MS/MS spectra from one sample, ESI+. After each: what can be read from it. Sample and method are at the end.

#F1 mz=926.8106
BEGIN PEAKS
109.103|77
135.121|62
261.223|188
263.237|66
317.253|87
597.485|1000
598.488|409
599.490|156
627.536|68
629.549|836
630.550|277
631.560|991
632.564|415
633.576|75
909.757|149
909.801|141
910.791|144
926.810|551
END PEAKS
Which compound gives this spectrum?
The ion is C59H108NO6+. Class: Glycerolipids. RT 528 s. CE 20.
Peak assignments: 926.810 = C59H108NO6+ precursor; 910.791 = C58H104NO6+ (CH4 lost); 909.801 = C59H105O6+ (NH3 lost); 633.576 = C41H77O4+; 631.560 = C41H75O4+; 629.549 = C41H73O4+; 627.536 = C41H71O4+; 597.485 = C39H65O4+; 263.237 = C18H31O+; 261.223 = C18H29O+; 109.103 = C8H13+

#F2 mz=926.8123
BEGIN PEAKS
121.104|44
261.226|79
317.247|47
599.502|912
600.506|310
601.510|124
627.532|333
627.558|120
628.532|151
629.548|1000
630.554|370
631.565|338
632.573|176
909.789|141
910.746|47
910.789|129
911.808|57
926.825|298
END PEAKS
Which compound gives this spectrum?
Lipid: TG 56:5 (C59H104O6, [M+NH4]+). Sum composition; the individual chains are not resolved. RT 523 s. CE 20.
Peak assignments: 926.825 = C59H108NO6+ precursor; 910.789 = C58H104NO6+ (CH4 lost); 909.789 = C59H105O6+ (NH3 lost); 631.565 = C41H75O4+; 629.548 = C41H73O4+; 628.532 = C40H70NO4+; 627.558 = C38H75O6+; 627.532 = C41H71O4+; 599.502 = C39H67O4+; 317.247 = C21H33O2+

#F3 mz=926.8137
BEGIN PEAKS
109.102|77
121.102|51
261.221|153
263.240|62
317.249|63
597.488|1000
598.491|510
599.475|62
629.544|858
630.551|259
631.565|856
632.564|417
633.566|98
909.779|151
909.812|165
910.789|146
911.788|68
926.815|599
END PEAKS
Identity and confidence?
The ion is C59H108NO6+. Class: Glycerolipids. RT 532 s. CE 20.
Peak assignments: 926.815 = C59H108NO6+ precursor; 910.789 = C58H104NO6+ (CH4 lost); 632.564 = C40H74NO4+; 631.565 = C41H75O4+; 629.544 = C41H73O4+; 597.488 = C39H65O4+; 317.249 = C21H33O2+; 263.240 = C18H31O+; 261.221 = C18H29O+; 121.102 = C9H13+; 109.102 = C8H13+

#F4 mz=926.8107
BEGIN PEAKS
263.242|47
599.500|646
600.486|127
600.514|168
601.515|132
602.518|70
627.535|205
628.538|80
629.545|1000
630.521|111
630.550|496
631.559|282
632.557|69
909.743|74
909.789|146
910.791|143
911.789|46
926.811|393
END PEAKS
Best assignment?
The ion is C59H108NO6+. Class: Glycerolipids. RT 522 s. CE 20.
Peak assignments: 926.811 = C59H108NO6+ precursor; 910.791 = C58H104NO6+ (CH4 lost); 909.789 = C59H105O6+ (NH3 lost); 631.559 = C41H75O4+; 629.545 = C41H73O4+; 627.535 = C41H71O4+; 602.518 = C38H68NO4+; 601.515 = C39H69O4+; 600.514 = C35H70NO6+; 599.500 = C39H67O4+

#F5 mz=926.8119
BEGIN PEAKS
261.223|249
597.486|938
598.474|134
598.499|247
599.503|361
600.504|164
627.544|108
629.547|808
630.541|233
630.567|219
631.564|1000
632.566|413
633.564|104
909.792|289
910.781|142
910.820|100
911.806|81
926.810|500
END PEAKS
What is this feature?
The ion is C59H108NO6+. Class: Glycerolipids. RT 527 s. CE 20.
Peak assignments: 926.810 = C59H108NO6+ precursor; 910.781 = C58H104NO6+ (CH4 lost); 909.792 = C59H105O6+ (NH3 lost); 631.564 = C41H75O4+; 630.567 = C37H76NO6+; 630.541 = C40H72NO4+; 629.547 = C41H73O4+; 599.503 = C39H67O4+; 598.499 = C35H68NO6+; 597.486 = C39H65O4+; 261.223 = C18H29O+

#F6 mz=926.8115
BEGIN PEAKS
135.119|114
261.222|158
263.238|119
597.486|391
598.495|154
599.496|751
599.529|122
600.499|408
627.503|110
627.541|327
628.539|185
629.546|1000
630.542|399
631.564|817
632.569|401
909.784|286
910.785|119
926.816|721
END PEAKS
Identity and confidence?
The ion is C59H108NO6+. RT 526 s. CE 20.
Peak assignments: 926.816 = C59H108NO6+ precursor; 909.784 = C59H105O6+ (NH3 lost); 631.564 = C41H75O4+; 630.542 = C40H72NO4+; 629.546 = C41H73O4+; 627.503 = C40H67O5+; 600.499 = C38H66NO4+; 599.529 = C36H71O6+; 597.486 = C39H65O4+; 263.238 = C18H31O+; 261.222 = C18H29O+

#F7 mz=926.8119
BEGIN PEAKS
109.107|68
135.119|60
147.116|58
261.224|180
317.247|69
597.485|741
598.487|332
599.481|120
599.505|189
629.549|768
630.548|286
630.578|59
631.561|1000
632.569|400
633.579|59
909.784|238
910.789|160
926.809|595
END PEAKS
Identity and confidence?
The ion is C59H108NO6+. Class: Glycerolipids. RT 527 s. CE 20.
Peak assignments: 926.809 = C59H108NO6+ precursor; 910.789 = C58H104NO6+ (CH4 lost); 909.784 = C59H105O6+ (NH3 lost); 633.579 = C41H77O4+; 631.561 = C41H75O4+; 630.578 = C41H76NO3+; 630.548 = C40H72NO4+; 629.549 = C41H73O4+; 599.505 = C39H67O4+; 597.485 = C39H65O4+; 317.247 = C21H33O2+; 261.224 = C18H29O+; 147.116 = C11H15+

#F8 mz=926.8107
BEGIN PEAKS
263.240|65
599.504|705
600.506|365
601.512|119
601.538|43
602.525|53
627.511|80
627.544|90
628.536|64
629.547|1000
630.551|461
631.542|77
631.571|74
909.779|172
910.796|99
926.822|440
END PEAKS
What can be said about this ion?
The ion is C59H108NO6+. Class: Glycerolipids. RT 521 s. CE 20.
Peak assignments: 926.822 = C59H108NO6+ precursor; 631.571 = C41H75O4+; 629.547 = C41H73O4+; 628.536 = C40H70NO4+; 601.538 = C36H73O6+; 599.504 = C39H67O4+; 263.240 = C18H31O+

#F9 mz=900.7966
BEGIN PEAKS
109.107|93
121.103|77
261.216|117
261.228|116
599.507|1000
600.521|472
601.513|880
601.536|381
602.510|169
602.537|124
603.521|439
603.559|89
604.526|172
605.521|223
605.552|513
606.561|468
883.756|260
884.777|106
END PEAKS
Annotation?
The ion is C57H106NO6+. Class: Glycerolipids. RT 527 s. CE 20.
Peak assignments: 884.777 = C56H102NO6+ (CH4 lost); 605.552 = C39H73O4+; 605.521 = C38H69O5+; 603.559 = C36H75O6+; 602.510 = C38H68NO4+; 601.536 = C36H73O6+; 601.513 = C39H69O4+; 600.521 = C35H70NO6+; 599.507 = C39H67O4+

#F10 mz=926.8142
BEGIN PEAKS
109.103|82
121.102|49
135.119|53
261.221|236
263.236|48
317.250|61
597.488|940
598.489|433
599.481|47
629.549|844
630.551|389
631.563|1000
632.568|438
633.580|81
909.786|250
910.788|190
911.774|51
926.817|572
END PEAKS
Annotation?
The ion is C59H108NO6+. Class: Glycerolipids. RT 530 s. CE 20.
Peak assignments: 926.817 = C59H108NO6+ precursor; 910.788 = C58H104NO6+ (CH4 lost); 909.786 = C59H105O6+ (NH3 lost); 633.580 = C41H77O4+; 631.563 = C41H75O4+; 629.549 = C41H73O4+; 597.488 = C39H65O4+; 317.250 = C21H33O2+; 263.236 = C18H31O+; 261.221 = C18H29O+; 135.119 = C10H15+; 121.102 = C9H13+; 109.103 = C8H13+

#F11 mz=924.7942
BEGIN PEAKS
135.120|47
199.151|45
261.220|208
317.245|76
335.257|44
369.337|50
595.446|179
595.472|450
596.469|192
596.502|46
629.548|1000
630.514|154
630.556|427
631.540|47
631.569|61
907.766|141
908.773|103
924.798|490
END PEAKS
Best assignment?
[M+NH4]+ of TG 56:6, C59H102O6 (rule-based lipid annotation). Sum composition; the individual chains are not resolved. RT 514 s. CE 20.
Peak assignments: 924.798 = C59H106NO6+ precursor; 908.773 = C58H102NO6+ (CH4 lost); 631.569 = C41H75O4+; 630.514 = C39H68NO5+; 629.548 = C41H73O4+; 596.502 = C39H66NO3+; 596.469 = C38H62NO4+; 595.472 = C39H63O4+; 369.337 = C23H45O3+; 335.257 = C21H35O3+; 317.245 = C21H33O2+; 261.220 = C18H29O+

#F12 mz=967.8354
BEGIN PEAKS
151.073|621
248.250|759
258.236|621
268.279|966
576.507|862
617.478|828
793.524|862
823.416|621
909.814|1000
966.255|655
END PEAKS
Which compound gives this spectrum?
The ion is C61H111N2O6+. This ion alone may not settle the call. RT 529 s. CE 20.
Peak assignments: 617.478 = C38H65O6+

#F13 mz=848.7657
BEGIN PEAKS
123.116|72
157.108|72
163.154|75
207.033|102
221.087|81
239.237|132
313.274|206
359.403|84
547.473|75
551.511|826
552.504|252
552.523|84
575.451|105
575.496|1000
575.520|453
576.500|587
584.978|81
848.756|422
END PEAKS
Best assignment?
The ion is C53H102NO6+. Class: Glycerolipids. RT 515 s. CE 20.
Peak assignments: 576.500 = C36H66NO4+; 575.520 = C34H71O6+; 552.504 = C34H66NO4+; 547.473 = C35H63O4+; 313.274 = C19H37O3+; 239.237 = C16H31O+; 123.116 = C9H15+

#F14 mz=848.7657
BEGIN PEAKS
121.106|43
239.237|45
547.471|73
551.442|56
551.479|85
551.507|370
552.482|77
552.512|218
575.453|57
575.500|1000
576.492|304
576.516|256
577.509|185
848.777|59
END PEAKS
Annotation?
The ion is C53H102NO6+. Class: Glycerolipids. RT 514 s. CE 20.
Peak assignments: 848.777 = C53H102NO6+ precursor; 576.516 = C33H70NO6+; 576.492 = C36H66NO4+; 575.500 = C37H67O4+; 551.507 = C35H67O4+; 547.471 = C35H63O4+; 239.237 = C16H31O+

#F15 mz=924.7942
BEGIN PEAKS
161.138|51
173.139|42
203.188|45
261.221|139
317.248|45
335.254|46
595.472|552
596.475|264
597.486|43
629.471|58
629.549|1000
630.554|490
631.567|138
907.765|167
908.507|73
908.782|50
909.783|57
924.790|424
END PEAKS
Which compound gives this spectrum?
Lipid: TG 56:6 (C59H102O6, [M+NH4]+). RT 515 s. CE 20.
Peak assignments: 631.567 = C41H75O4+; 629.549 = C41H73O4+; 629.471 = C39H65O6+; 597.486 = C39H65O4+; 595.472 = C39H63O4+; 335.254 = C21H35O3+; 317.248 = C21H33O2+; 261.221 = C18H29O+

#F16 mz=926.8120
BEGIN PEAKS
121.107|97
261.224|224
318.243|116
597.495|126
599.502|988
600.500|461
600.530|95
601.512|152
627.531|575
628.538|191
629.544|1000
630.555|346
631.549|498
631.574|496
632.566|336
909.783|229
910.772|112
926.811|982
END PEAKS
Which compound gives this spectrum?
The ion is C59H108NO6+. Class: Glycerolipids. RT 525 s. CE 20.
Peak assignments: 926.811 = C59H108NO6+ precursor; 909.783 = C59H105O6+ (NH3 lost); 632.566 = C40H74NO4+; 629.544 = C41H73O4+; 627.531 = C41H71O4+; 601.512 = C39H69O4+; 600.530 = C39H70NO3+; 600.500 = C38H66NO4+; 599.502 = C39H67O4+; 318.243 = C20H32NO2+; 261.224 = C18H29O+

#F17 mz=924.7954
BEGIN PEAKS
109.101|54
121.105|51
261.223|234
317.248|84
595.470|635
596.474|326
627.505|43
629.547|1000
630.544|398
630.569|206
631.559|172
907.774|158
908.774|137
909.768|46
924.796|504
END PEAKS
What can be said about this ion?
The ion is C59H106NO6+. Class: Glycerolipids. RT 512 s. CE 20.
Peak assignments: 924.796 = C59H106NO6+ precursor; 908.774 = C58H102NO6+ (CH4 lost); 907.774 = C59H103O6+ (NH3 lost); 631.559 = C41H75O4+; 630.569 = C37H76NO6+; 630.544 = C40H72NO4+; 629.547 = C41H73O4+; 627.505 = C40H67O5+; 596.474 = C38H62NO4+; 595.470 = C39H63O4+; 317.248 = C21H33O2+; 261.223 = C18H29O+; 109.101 = C8H13+

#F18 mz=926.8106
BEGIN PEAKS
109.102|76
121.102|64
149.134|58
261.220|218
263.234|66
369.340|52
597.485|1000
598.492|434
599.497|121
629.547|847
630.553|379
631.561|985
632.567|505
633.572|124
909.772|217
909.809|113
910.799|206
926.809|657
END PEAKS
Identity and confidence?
The ion is C59H108NO6+. Class: Glycerolipids. RT 529 s. CE 20.
Peak assignments: 926.809 = C59H108NO6+ precursor; 632.567 = C40H74NO4+; 631.561 = C41H75O4+; 629.547 = C41H73O4+; 597.485 = C39H65O4+; 263.234 = C18H31O+; 261.220 = C18H29O+; 149.134 = C11H17+; 121.102 = C9H13+; 109.102 = C8H13+

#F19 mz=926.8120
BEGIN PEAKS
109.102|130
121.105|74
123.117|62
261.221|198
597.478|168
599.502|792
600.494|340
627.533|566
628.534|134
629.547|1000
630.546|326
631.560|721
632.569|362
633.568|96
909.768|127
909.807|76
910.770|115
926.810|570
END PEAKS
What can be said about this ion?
The ion is C59H108NO6+. Class: Glycerolipids. RT 526 s. CE 20.
Peak assignments: 926.810 = C59H108NO6+ precursor; 632.569 = C40H74NO4+; 631.560 = C41H75O4+; 630.546 = C40H72NO4+; 629.547 = C41H73O4+; 627.533 = C41H71O4+; 600.494 = C38H66NO4+; 599.502 = C39H67O4+; 261.221 = C18H29O+; 123.117 = C9H15+; 109.102 = C8H13+

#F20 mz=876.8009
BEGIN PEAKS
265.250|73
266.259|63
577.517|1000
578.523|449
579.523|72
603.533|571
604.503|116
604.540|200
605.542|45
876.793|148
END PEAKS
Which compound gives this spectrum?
[M+NH4]+ of TG 52:2, C55H102O6 (rule-based lipid annotation). RT 530 s. CE 20.
Peak assignments: 876.793 = C55H106NO6+ precursor; 603.533 = C39H71O4+; 577.517 = C37H69O4+; 265.250 = C18H33O+

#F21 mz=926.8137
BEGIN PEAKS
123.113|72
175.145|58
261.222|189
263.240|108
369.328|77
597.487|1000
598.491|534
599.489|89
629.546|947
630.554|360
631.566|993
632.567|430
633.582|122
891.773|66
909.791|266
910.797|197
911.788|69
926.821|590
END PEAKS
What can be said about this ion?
The ion is C59H108NO6+. RT 531 s. CE 20.
Peak assignments: 926.821 = C59H108NO6+ precursor; 909.791 = C59H105O6+ (NH3 lost); 891.773 = C59H103O5+ (H2O + NH3 lost); 633.582 = C41H77O4+; 631.566 = C41H75O4+; 629.546 = C41H73O4+; 597.487 = C39H65O4+; 263.240 = C18H31O+; 261.222 = C18H29O+

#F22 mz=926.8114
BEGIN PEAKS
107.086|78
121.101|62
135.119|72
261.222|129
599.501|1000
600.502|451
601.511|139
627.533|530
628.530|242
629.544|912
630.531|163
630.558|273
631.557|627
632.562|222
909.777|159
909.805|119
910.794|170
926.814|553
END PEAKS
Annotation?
The ion is C59H108NO6+. RT 524 s. CE 20.
Peak assignments: 926.814 = C59H108NO6+ precursor; 910.794 = C58H104NO6+ (CH4 lost); 629.544 = C41H73O4+; 628.530 = C40H70NO4+; 627.533 = C41H71O4+; 599.501 = C39H67O4+; 261.222 = C18H29O+; 121.101 = C9H13+; 107.086 = C8H11+

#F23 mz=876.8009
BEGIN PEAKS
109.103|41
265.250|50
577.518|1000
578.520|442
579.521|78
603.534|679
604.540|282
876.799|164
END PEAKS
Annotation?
The ion is C55H106NO6+. Class: Glycerolipids. RT 531 s. CE 20.
Peak assignments: 876.799 = C55H106NO6+ precursor; 603.534 = C39H71O4+; 577.518 = C37H69O4+; 265.250 = C18H33O+

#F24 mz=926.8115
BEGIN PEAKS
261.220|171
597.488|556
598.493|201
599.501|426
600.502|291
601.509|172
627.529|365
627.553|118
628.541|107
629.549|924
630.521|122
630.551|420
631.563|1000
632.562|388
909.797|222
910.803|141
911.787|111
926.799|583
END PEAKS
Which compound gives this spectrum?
The ion is C59H108NO6+. Class: Glycerolipids. RT 526 s. CE 20.
Peak assignments: 909.797 = C59H105O6+ (NH3 lost); 632.562 = C40H74NO4+; 631.563 = C41H75O4+; 629.549 = C41H73O4+; 627.553 = C38H75O6+; 627.529 = C41H71O4+; 600.502 = C38H66NO4+; 599.501 = C39H67O4+; 597.488 = C39H65O4+; 261.220 = C18H29O+

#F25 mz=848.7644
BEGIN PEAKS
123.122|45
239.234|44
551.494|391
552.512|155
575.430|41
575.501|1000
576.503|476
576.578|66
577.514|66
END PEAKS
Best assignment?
The ion is C53H102NO6+. RT 513 s. CE 20.
Peak assignments: 577.514 = C37H69O4+; 575.501 = C37H67O4+; 239.234 = C16H31O+

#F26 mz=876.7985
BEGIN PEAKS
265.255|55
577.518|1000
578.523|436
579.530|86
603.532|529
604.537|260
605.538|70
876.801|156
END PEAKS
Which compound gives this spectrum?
The ion is C55H106NO6+. Class: Glycerolipids. RT 532 s. CE 20.
Peak assignments: 876.801 = C55H106NO6+ precursor; 603.532 = C39H71O4+; 579.530 = C37H71O4+; 577.518 = C37H69O4+; 265.255 = C18H33O+

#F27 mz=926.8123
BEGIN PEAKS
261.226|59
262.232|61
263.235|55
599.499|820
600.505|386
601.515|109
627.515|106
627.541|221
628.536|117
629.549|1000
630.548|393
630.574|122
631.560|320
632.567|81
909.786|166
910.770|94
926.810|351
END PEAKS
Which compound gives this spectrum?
The ion is C59H108NO6+. Class: Glycerolipids. RT 522 s. CE 20.
Peak assignments: 926.810 = C59H108NO6+ precursor; 909.786 = C59H105O6+ (NH3 lost); 632.567 = C40H74NO4+; 631.560 = C41H75O4+; 630.574 = C37H76NO6+; 630.548 = C40H72NO4+; 629.549 = C41H73O4+; 628.536 = C40H70NO4+; 601.515 = C39H69O4+; 599.499 = C39H67O4+; 263.235 = C18H31O+

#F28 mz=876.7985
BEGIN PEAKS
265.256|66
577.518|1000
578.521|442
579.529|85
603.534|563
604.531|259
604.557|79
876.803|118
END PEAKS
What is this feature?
The ion is C55H106NO6+. Class: Glycerolipids. RT 531 s. CE 20.
Peak assignments: 876.803 = C55H106NO6+ precursor; 604.557 = C35H74NO6+; 604.531 = C38H70NO4+; 603.534 = C39H71O4+; 579.529 = C37H71O4+; 577.518 = C37H69O4+

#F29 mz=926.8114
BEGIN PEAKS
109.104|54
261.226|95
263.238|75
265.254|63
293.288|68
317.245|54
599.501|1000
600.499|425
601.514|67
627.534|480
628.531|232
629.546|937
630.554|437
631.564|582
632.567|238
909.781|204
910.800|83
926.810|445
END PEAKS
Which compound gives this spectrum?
The ion is C59H108NO6+. Class: Glycerolipids. RT 524 s. CE 20.
Peak assignments: 926.810 = C59H108NO6+ precursor; 631.564 = C41H75O4+; 629.546 = C41H73O4+; 628.531 = C40H70NO4+; 627.534 = C41H71O4+; 601.514 = C39H69O4+; 600.499 = C38H66NO4+; 599.501 = C39H67O4+; 317.245 = C21H33O2+; 265.254 = C18H33O+; 263.238 = C18H31O+

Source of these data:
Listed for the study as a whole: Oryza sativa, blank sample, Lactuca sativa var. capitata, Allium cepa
Mass spectrometer: Waters Xevo G2 Q-Tof
Run details: organism: Fragaria x ananassa; tissue: fruit
Study: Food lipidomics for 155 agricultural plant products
